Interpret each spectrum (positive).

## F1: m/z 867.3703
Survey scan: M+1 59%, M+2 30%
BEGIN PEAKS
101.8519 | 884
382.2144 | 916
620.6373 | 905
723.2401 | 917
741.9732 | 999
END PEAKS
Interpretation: Unknown. tR 0.9 min.

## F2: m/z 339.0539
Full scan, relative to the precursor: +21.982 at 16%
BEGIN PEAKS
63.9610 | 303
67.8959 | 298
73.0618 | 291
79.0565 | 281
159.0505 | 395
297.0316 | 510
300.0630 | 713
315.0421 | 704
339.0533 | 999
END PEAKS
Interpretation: Unassigned. tR 0.7 min.

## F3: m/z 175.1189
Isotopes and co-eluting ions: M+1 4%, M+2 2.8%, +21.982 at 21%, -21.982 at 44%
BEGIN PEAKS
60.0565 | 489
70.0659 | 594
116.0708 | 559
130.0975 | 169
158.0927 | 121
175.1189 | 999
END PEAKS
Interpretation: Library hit: Arginine; C6H14N4O2; [M+H]+; N=C(N)NCCCC(N)C(=O)O. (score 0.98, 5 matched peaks). tR 0.6 min.

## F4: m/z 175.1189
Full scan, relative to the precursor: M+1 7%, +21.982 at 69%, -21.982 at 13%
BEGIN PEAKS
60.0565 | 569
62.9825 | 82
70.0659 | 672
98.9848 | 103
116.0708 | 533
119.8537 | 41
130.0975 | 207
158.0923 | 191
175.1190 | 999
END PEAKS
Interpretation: Neutral formula C6H14N4O2 ([M+H]+); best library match Arginine, SMILES N=C(N)NCCCC(N)C(=O)O. Compound class: Organic acids and derivatives > Carboxylic acids and derivatives. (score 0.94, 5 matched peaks). tR 0.4 min.

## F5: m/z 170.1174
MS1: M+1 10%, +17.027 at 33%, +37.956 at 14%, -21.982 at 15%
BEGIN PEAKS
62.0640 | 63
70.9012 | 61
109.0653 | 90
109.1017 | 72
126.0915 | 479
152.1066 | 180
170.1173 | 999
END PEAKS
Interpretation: The ion is C9H16NO2+. tR 0.8 min.

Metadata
Sample origin: Homo sapiens
Acquired on: Thermo Scientific Q Exactive Orbitrap
Study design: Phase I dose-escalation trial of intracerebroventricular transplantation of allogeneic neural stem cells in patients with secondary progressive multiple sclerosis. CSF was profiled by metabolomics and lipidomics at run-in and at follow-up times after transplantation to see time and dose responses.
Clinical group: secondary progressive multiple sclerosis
Time: run-in end (before transplantation)
Method: lipidomics positive mode
Material: cerebrospinal fluid
Treatment: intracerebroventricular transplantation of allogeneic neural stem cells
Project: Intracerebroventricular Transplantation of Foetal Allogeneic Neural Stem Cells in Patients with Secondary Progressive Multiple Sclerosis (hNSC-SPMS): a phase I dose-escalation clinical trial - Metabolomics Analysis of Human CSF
